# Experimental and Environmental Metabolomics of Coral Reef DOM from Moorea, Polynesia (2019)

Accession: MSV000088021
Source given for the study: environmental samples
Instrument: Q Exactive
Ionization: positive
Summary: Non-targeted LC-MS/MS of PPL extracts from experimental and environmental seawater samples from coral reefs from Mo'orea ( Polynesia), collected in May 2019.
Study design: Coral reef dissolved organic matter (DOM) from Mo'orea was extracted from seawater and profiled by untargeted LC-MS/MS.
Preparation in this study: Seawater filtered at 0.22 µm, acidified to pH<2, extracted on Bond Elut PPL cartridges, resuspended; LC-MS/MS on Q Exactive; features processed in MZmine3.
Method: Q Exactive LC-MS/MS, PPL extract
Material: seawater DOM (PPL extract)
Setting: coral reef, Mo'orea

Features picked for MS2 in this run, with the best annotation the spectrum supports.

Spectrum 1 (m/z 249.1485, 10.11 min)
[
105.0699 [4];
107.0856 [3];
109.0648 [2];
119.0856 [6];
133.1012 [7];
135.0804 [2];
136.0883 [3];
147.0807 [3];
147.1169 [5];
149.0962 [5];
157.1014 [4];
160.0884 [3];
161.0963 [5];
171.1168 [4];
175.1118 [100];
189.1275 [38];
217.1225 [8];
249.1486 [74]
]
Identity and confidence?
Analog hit: Methyl jasmonate | CCC=CCC1C(=O)CCC1CC(=O)OC | [M+H-H2O]+ | delta +42.0106 | +C2H2O. Ion formula C15H21O3+. Probably an acetyl group added; the site is not known. The link is tentative.
Assigned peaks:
  249.1486: C15H21O3+ (precursor)
  217.1225: C14H17O2+
  189.1275: C13H17O+
  175.1118: C12H15O+
  161.0963: C11H13O+
  157.1014: C12H13+
  149.0962: C10H13O+
  147.1169: C11H15+
  147.0807: C10H11O+
  135.0804: C9H11O+
  133.1012: C10H13+
  119.0856: C9H11+
  109.0648: C7H9O+
  107.0856: C8H11+
  105.0699: C8H9+

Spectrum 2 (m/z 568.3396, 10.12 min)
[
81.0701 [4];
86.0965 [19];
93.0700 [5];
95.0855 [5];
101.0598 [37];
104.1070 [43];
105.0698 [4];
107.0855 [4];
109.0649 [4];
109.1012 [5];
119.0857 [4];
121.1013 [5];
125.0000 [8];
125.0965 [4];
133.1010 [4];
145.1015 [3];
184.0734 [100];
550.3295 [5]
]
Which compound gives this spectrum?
Level 3: LPC 22:6 | C30H50NO7P | [M+H]+. Double-bond position and branching are not determined.
Assigned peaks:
  550.3295: C30H49NO6P+
  184.0734: C5H15NO4P+
  133.1010: C10H13+
  125.0965: C8H13O+
  125.0000: C2H6O4P+
  109.1012: C8H13+
  107.0855: C8H11+
  105.0698: C8H9+
  104.1070: C5H14NO+
  101.0598: C5H9O2+
  95.0855: C7H11+
  93.0700: C7H9+
  86.0965: C5H12N+

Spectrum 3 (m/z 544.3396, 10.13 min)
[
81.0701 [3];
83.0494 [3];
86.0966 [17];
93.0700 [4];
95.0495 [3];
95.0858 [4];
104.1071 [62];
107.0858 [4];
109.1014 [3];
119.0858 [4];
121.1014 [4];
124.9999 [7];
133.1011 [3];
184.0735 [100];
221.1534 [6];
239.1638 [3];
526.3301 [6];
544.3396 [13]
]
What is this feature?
Level 3: LPC 20:4 | C28H50NO7P | [M+H]+.
Assigned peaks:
  544.3396: C28H51NO7P+ (precursor)
  526.3301: C28H49NO6P+
  221.1534: C14H21O2+
  184.0735: C5H15NO4P+
  124.9999: C2H6O4P+
  107.0858: C8H11+
  104.1071: C5H14NO+
  95.0858: C7H11+
  86.0966: C5H12N+

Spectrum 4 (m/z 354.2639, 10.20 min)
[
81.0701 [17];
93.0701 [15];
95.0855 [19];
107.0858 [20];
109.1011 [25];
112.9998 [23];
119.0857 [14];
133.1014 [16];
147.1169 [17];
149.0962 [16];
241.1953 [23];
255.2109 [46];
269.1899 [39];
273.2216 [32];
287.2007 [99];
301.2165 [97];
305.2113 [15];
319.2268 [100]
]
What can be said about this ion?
Ion C20H36NO4+, likely [M+NH4]+ of C20H32O4; structure open. (p = 0.93).
Assigned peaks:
  319.2268: C20H31O3+
  305.2113: C19H29O3+
  301.2165: C20H29O2+
  287.2007: C19H27O2+
  273.2216: C19H29O+
  269.1899: C19H25O+
  255.2109: C19H27+
  241.1953: C18H25+
  149.0962: C10H13O+
  147.1169: C11H15+
  133.1014: C10H13+
  119.0857: C9H11+
  109.1011: C8H13+
  107.0858: C8H11+
  95.0855: C7H11+
  93.0701: C7H9+
  81.0701: C6H9+

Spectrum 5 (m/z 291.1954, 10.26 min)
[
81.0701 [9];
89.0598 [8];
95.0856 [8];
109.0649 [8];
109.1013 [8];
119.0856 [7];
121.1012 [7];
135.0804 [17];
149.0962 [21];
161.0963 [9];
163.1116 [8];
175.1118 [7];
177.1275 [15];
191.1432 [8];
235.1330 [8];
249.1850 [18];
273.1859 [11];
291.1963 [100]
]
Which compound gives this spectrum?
Composition C18H27O3+; not identified further. (p = 1.00).
Assigned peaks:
  291.1963: C18H27O3+ (precursor)
  273.1859: C18H25O2+
  249.1850: C16H25O2+
  235.1330: C14H19O3+
  191.1432: C13H19O+
  177.1275: C12H17O+
  175.1118: C12H15O+
  163.1116: C11H15O+
  161.0963: C11H13O+
  149.0962: C10H13O+
  135.0804: C9H11O+
  119.0856: C9H11+
  109.1013: C8H13+
  109.0649: C7H9O+
  95.0856: C7H11+
  81.0701: C6H9+

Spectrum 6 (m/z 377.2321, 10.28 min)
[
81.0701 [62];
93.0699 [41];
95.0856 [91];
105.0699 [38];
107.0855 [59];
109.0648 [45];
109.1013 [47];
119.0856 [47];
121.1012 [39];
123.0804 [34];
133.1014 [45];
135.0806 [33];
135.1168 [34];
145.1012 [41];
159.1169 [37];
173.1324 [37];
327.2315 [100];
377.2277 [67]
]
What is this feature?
Unassigned.

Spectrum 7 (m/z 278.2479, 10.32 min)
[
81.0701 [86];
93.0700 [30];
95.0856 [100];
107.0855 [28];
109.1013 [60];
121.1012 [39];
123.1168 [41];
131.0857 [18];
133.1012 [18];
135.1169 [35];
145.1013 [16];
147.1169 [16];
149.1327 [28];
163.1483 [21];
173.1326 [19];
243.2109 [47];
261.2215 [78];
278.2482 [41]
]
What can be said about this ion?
Composition C18H32NO+; not identified further. (p = 0.96).
Assigned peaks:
  278.2482: C18H32NO+ (precursor)
  261.2215: C18H29O+
  243.2109: C18H27+
  163.1483: C12H19+
  149.1327: C11H17+
  147.1169: C11H15+
  145.1013: C11H13+
  135.1169: C10H15+
  133.1012: C10H13+
  131.0857: C10H11+
  123.1168: C9H15+
  109.1013: C8H13+
  107.0855: C8H11+
  95.0856: C7H11+
  93.0700: C7H9+
  81.0701: C6H9+

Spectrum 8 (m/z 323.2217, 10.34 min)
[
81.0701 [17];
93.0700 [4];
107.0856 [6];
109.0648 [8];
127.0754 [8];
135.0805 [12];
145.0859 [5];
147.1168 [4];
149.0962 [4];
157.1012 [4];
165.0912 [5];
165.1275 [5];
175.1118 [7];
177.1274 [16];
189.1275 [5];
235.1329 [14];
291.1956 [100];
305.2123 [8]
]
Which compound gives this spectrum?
Ion C19H31O4+, likely [M+H]+ of C19H30O4; structure open. (p = 0.83).
Assigned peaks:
  291.1956: C18H27O3+
  235.1329: C14H19O3+
  189.1275: C13H17O+
  177.1274: C12H17O+
  175.1118: C12H15O+
  165.1275: C11H17O+
  165.0912: C10H13O2+
  157.1012: C12H13+
  149.0962: C10H13O+
  147.1168: C11H15+
  145.0859: C7H13O3+
  135.0805: C9H11O+
  127.0754: C7H11O2+
  109.0648: C7H9O+
  107.0856: C8H11+
  93.0700: C7H9+
  81.0701: C6H9+

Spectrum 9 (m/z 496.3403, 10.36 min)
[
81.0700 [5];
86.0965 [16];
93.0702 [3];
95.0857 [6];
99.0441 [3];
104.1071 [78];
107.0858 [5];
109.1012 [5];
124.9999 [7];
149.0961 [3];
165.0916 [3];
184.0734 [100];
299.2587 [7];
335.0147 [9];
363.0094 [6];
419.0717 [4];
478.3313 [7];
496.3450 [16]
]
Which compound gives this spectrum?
Lipid: LPC 16:0 (C24H50NO7P, [M+H]+).
Assigned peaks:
  496.3450: C24H51NO7P+ (precursor)
  299.2587: C18H35O3+
  184.0734: C5H15NO4P+
  124.9999: C2H6O4P+
  109.1012: C8H13+
  107.0858: C8H11+
  104.1071: C5H14NO+
  95.0857: C7H11+
  86.0965: C5H12N+
  81.0700: C6H9+

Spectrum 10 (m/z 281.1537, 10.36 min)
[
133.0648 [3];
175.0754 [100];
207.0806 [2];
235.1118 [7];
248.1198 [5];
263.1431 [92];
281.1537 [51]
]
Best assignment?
Ion C19H21O2+, likely [M+H]+ of C19H20O2; structure open. (p = 0.84).
Assigned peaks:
  281.1537: C19H21O2+ (precursor)
  263.1431: C19H19O+
  235.1118: C17H15O+
  175.0754: C11H11O2+

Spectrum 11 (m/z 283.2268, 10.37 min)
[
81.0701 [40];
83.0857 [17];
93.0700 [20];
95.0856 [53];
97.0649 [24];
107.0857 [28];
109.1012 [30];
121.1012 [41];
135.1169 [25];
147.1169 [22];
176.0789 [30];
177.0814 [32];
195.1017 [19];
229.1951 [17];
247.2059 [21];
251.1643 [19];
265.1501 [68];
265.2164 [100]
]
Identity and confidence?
Composition C17H31O3+; not identified further. (p = 0.99).
Assigned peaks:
  265.2164: C17H29O2+
  247.2059: C17H27O+
  229.1951: C17H25+
  147.1169: C11H15+
  135.1169: C10H15+
  109.1012: C8H13+
  107.0857: C8H11+
  97.0649: C6H9O+
  95.0856: C7H11+
  93.0700: C7H9+
  83.0857: C6H11+
  81.0701: C6H9+

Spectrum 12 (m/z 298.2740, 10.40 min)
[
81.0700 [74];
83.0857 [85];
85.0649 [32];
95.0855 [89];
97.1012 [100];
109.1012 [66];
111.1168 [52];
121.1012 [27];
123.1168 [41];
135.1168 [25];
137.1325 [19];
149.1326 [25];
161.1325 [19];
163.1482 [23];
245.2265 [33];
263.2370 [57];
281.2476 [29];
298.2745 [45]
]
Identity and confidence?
Composition C18H36NO2+; not identified further. Class: Fatty Acyls. (p = 1.00).
Assigned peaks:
  298.2745: C18H36NO2+ (precursor)
  281.2476: C18H33O2+
  263.2370: C18H31O+
  245.2265: C18H29+
  163.1482: C12H19+
  161.1325: C12H17+
  149.1326: C11H17+
  137.1325: C10H17+
  135.1168: C10H15+
  123.1168: C9H15+
  111.1168: C8H15+
  109.1012: C8H13+
  97.1012: C7H13+
  95.0855: C7H11+
  85.0649: C5H9O+
  83.0857: C6H11+
  81.0700: C6H9+
